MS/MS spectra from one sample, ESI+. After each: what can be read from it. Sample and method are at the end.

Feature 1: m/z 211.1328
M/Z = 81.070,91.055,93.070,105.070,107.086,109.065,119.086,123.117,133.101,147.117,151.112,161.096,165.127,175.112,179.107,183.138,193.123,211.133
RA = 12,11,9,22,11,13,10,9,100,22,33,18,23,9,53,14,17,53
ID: Main product ions: 179.107 C11H15O2+, 165.127 C11H17O+, 151.112 C10H15O+, 147.117 C11H15+. The ion is C12H19O3+. Estimated probability 1.00. Eluted at 7.4 min.

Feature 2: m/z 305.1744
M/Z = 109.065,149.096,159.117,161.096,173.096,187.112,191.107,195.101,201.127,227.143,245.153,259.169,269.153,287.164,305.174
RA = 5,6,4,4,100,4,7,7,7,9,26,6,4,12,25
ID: Peaks explained: 245.153 C16H21O2+, 173.096 C12H13O+. The ion is C18H25O4+. Estimated probability 1.00. Eluted at 7.3 min.

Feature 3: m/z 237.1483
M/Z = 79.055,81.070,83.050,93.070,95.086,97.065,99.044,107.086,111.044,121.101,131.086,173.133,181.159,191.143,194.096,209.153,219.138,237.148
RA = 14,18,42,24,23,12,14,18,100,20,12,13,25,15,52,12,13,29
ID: Assigned ions: 181.159 C12H21O+, 111.044 C6H7O2+, 95.086 C7H11+, 93.070 C7H9+, 83.050 C5H7O+, 81.070 C6H9+. The ion is C14H21O3+. Estimated probability 1.00. Eluted at 7.4 min.

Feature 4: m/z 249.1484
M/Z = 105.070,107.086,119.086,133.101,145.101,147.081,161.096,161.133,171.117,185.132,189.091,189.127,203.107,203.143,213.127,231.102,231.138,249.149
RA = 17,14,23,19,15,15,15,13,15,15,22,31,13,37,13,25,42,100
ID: Assigned ions: 231.138 C15H19O2+, 203.143 C14H19O+, 189.127 C13H17O+, 119.086 C9H11+. The ion is C15H21O3+. Class: Prenol lipids. Estimated probability 1.00. Eluted at 7.3 min.

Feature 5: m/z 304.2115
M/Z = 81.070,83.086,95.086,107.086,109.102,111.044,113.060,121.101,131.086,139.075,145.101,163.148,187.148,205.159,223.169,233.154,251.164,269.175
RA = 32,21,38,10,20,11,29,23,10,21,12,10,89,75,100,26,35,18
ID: Assigned ions: 223.169 C14H23O2+, 205.159 C14H21O+, 187.148 C14H19+, 95.086 C7H11+. The ion is C15H30NO5+. Estimated probability 1.00. Eluted at 7.3 min.

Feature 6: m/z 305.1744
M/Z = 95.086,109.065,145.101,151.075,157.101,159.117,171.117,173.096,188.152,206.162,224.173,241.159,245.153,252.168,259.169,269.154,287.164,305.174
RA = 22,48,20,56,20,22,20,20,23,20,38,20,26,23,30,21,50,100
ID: Peaks explained: 287.164 C18H23O3+, 259.169 C17H23O2+, 245.153 C16H21O2+, 151.075 C9H11O2+, 109.065 C7H9O+, 95.086 C7H11+. Best ion formula, uncertain: C18H25O4+. Estimated probability 0.82. Eluted at 7.2 min.

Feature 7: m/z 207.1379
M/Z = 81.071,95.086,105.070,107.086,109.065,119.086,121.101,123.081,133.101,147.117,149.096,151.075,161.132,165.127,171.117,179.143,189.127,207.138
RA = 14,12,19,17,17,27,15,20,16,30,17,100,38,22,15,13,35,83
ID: Main product ions: 189.127 C13H17O+, 165.127 C11H17O+, 161.132 C12H17+, 151.075 C9H11O2+, 147.117 C11H15+, 119.086 C9H11+. The ion is C13H19O2+. Estimated probability 1.00. Eluted at 7.4 min.

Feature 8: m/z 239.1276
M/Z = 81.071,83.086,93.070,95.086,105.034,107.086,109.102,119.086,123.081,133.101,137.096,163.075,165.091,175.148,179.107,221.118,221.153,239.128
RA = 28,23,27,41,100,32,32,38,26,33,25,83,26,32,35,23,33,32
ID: Peaks explained: 179.107 C11H15O2+, 163.075 C10H11O2+, 119.086 C9H11+, 109.102 C8H13+, 105.034 C7H5O+, 95.086 C7H11+. Ion C13H19O4+, likely [M+H]+ of C13H18O4; structure open. Estimated probability 0.92. Eluted at 7.4 min.

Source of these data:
Source given for the study: environmental samples
Instrument: Q Exactive
This injection: setting: coastal seawater pier; material: seawater extracted on PPL resin; storage ph: 7; dose: 100 ng; treatment: xenobiotic mix spike; time: 20 h
Study: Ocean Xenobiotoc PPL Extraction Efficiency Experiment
